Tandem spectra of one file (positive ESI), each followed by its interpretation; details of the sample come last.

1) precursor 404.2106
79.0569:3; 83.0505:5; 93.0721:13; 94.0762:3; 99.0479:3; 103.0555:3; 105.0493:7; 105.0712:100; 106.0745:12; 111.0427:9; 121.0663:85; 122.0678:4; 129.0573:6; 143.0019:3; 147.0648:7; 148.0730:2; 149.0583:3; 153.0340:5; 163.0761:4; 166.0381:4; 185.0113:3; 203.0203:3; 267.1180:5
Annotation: C22H30NO6+; most likely C22H26O6 as [M+NH4]+. No structure assigned. Estimated probability 0.94. Retention 318 s.
Possible structures for C22H26O6 [M+NH4]+ (probability): Cc1ccc(C2OC3COC(c4ccc(C)cc4)OC3C(C(O)CO)O2)cc1, p=47%; Cc1ccc(C2OCC(C(O)C(O)C3COC(c4ccc(C)cc4)O3)O2)cc1, p=9%; Cc1ccccc1C1OC2COC(c3ccccc3C)OC2C(C(O)CO)O1, p=4%; Cc1ccc(C2OCC(C3OC(c4ccc(C)cc4)OC3C(O)CO)O2)cc1, p=3%; other, p=37%
Assigned peaks: 163.0761: C10H11O2+; 147.0648: C6H11O4+; 121.0663: C8H9O+; 111.0427: C6H7O2+; 105.0712: C8H9+; 83.0505: C5H7O+

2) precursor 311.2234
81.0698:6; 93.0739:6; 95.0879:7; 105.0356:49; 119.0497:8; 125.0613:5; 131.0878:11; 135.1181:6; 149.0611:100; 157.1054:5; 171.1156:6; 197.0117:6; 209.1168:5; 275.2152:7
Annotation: Ion formula C18H31O4+; adduct and structure open. Estimated probability 0.99. Retention 328 s.
Assigned peaks: 209.1168: C12H17O3+; 171.1156: C13H15+; 149.0611: C9H9O2+; 135.1181: C10H15+; 125.0613: C7H9O2+; 119.0497: C8H7O+; 81.0698: C6H9+

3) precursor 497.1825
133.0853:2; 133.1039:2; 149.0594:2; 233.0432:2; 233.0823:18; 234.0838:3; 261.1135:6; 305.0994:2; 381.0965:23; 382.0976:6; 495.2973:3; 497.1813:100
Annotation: C25H30NaO9+; most likely C25H30O9 as [M+Na]+. No structure assigned. Likely class: Benzene and substituted derivatives. Estimated probability 0.91. Retention 338 s.
Assigned peaks: 497.1813: C25H30NaO9+ (precursor); 381.0965: C19H18NaO7+; 261.1135: C15H17O4+; 233.0823: C13H13O4+; 133.0853: C6H13O3+

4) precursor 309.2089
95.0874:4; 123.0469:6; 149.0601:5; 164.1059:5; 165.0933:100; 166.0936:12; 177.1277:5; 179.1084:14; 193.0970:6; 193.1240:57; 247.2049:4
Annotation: C18H29O4+; most likely C18H28O4 as [M+H]+. No structure assigned. Estimated probability 0.94. Retention 385 s.
Assigned peaks: 247.2049: C17H27O+ (CH2O3 lost); 193.1240: C12H17O2+; 179.1084: C11H15O2+; 177.1277: C12H17O+; 165.0933: C10H13O2+; 149.0601: C9H9O2+; 95.0874: C7H11+

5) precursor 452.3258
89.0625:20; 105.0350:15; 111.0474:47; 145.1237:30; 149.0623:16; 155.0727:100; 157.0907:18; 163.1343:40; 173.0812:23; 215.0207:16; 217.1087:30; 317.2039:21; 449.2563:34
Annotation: Ion formula C22H46NO8+; adduct and structure open. Estimated probability 1.00. Retention 398 s.
Assigned peaks: 217.1087: C10H17O5+; 173.0812: C8H13O4+; 163.1343: C8H19O3+; 145.1237: C8H17O2+; 105.0350: C7H5O+

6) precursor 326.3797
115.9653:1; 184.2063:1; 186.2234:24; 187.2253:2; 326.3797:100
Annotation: Didecyl-dimethylammonium, CCCCCCCCCC[N+](C)(C)CCCCCCCCCC or a close isomer (C22H48N, [M]+). Likely class: Organonitrogen compounds. Estimated probability 0.96. Retention 465 s.
Possible structures for C22H48N [M]+ (probability): Didecyl-dimethylammonium, CCCCCCCCCC[N+](C)(C)CCCCCCCCCC, p=96%; other, p=4%
Assigned peaks: 326.3797: C22H48N+ (precursor); 186.2234: C12H28N+; 184.2063: C12H26N+

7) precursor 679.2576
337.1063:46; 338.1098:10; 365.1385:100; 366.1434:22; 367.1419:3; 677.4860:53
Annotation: No confident match or formula. Retention 474 s.

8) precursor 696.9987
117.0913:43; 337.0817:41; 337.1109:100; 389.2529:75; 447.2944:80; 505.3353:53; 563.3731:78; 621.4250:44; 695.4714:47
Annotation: No annotation. Retention 539 s.

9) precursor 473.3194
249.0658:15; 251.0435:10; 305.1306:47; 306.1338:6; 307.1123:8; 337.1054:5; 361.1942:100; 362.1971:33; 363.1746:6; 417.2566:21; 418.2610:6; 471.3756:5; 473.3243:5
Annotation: C29H46O3P+; most likely C29H45O3P as [M+H]+. No structure assigned. Likely class: Benzene and substituted derivatives. Estimated probability 0.93. Retention 556 s.
Possible structures for C29H45O3P [M+H]+ (probability): CC(C)(C)c1ccc(OP(C)(=O)Oc2ccc(C(C)(C)C)cc2C(C)(C)C)c(C(C)(C)C)c1, p=25%; bis(2,4-ditert-butylphenyl) methyl phosphite, COP(Oc1ccc(C(C)(C)C)cc1C(C)(C)C)Oc1ccc(C(C)(C)C)cc1C(C)(C)C, p=14%; Cc1cc(C(C)(C)C)c(OP(O)Oc2ccc(C(C)(C)C)cc2C(C)(C)C)c(C(C)(C)C)c1, p=11%; other, p=50%
Assigned peaks: 473.3243: C29H46O3P+ (precursor); 417.2566: C25H38O3P+ (C4H8 lost); 361.1942: C21H30O3P+; 305.1306: C17H22O3P+; 249.0658: C13H14O3P+

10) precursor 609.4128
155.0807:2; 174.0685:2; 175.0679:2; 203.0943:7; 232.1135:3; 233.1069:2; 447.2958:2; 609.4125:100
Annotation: No confident match or formula. Retention 627 s.

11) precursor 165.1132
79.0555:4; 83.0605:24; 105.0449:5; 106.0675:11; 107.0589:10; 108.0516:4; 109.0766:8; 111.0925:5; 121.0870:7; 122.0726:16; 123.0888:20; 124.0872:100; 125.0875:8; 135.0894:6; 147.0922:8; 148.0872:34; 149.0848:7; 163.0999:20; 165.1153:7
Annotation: Ion formula C8H13N4+; adduct and structure open. Estimated probability 1.00. Retention 730 s.
Assigned peaks: 165.1153: C8H13N4+ (precursor); 148.0872: C8H10N3+ (NH3 lost); 124.0872: C6H10N3+ (C2H3N lost); 122.0726: C6H8N3+ (C2H5N lost); 111.0925: C6H11N2+ (C2H2N2 lost); 109.0766: C6H9N2+ (C2H4N2 lost); 107.0589: C6H7N2+ (C2H6N2 lost); 105.0449: C6H5N2+ (C2H8N2 lost); 83.0605: C4H7N2+ (C4H6N2 lost); 79.0555: C6H7+ (C2H6N4 lost)

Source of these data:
Source: Homo sapiens
Instrument: maXis
Study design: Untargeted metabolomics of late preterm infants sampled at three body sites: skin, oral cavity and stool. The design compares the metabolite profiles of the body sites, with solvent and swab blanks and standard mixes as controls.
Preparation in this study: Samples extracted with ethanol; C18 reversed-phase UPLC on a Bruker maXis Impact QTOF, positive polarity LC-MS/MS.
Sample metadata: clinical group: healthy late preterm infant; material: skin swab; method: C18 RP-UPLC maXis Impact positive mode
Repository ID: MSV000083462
